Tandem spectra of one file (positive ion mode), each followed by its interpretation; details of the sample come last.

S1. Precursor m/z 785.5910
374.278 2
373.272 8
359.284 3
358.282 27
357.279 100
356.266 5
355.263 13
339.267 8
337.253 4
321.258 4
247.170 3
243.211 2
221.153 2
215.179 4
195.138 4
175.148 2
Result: Ion formula C48H81O8+; adduct and structure open. Observed at 368 s.
Annotated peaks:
- 337.253 = C24H33O+
- 339.267 = C24H35O+
- 355.263 = C24H35O2+
- 357.279 = C24H37O2+
- 373.272 = C24H37O3+
Structure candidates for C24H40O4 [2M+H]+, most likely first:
- Deoxycholic acid, CC(CCC(=O)O)C1CCC2C3CCC4CC(O)CCC4(C)C3CC(O)C12C 0.30
- ChenoDeoxyCholic acid, CC(CCC(=O)O)C1CCC2C3C(O)CC4CC(O)CCC4(C)C3CCC12C 0.13
- Hyodeoxycholic acid, CC(CCC(=O)O)C1CCC2C3CC(O)C4CC(O)CCC4(C)C3CCC12C 0.05
- CC(CCC(=O)O)C1CCC2C3CCC4CC(O)CCC4(C)C3C(O)CC12C 0.04
- 1beta,3alpha-Dihydroxy-5beta-cholan-24-oic Acid, CC(CCC(=O)O)C1CCC2C3CCC4CC(O)CC(O)C4(C)C3CCC12C 0.03
- something else 0.45

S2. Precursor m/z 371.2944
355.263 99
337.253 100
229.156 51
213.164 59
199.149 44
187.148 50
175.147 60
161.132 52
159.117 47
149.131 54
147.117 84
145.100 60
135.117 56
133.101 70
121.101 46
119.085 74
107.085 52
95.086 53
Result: Ion formula C25H39O2+; adduct and structure open. Observed at 380 s.
Annotated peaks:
- 95.086 = C7H11+
- 107.085 = C8H11+
- 119.085 = C9H11+
- 121.101 = C9H13+
- 133.101 = C10H13+
- 135.117 = C10H15+
- 145.100 = C11H13+
- 147.117 = C11H15+
- 159.117 = C12H15+
- 161.132 = C12H17+
- 175.147 = C13H19+
- 187.148 = C14H19+
- 199.149 = C15H19+
- 213.164 = C16H21+
- 337.253 = C24H33O+ loss of CH6O
- 355.263 = C24H35O2+ loss of CH4

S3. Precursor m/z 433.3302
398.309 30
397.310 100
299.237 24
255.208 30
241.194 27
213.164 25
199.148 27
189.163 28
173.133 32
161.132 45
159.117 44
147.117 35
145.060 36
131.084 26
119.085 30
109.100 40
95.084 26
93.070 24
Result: Ion formula C27H45O4+; adduct and structure open. Likely class: Steroids and steroid derivatives. Observed at 396 s.
Annotated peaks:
- 93.070 = C7H9+
- 119.085 = C9H11+
- 147.117 = C11H15+
- 159.117 = C12H15+
- 161.132 = C12H17+
- 173.133 = C13H17+
- 189.163 = C14H21+
- 199.148 = C15H19+
- 213.164 = C16H21+
- 241.194 = C18H25+
- 299.237 = C21H31O+
- 397.310 = C27H41O2+ loss of 2 H2O

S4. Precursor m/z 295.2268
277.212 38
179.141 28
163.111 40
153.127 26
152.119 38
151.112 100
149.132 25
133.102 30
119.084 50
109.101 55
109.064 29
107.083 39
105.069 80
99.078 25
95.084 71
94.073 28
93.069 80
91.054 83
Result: Ion formula C18H31O3+; adduct and structure open. Observed at 408 s.
Annotated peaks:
- 91.054 = C7H7+
- 93.069 = C7H9+
- 95.084 = C7H11+
- 105.069 = C8H9+
- 109.101 = C8H13+
- 133.102 = C10H13+
- 149.132 = C11H17+
- 151.112 = C10H15O+
- 153.127 = C10H17O+
- 163.111 = C11H15O+

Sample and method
Organism or sample type: Mus musculus
Mass spectrometer: maXis
Sample metadata: treatment stage: Post-treatment; material: feces; method: C18 reverse phase, positive ESI LC-MS/MS; time: day after treatment: d15; treatment: drinking water only (control)
Repository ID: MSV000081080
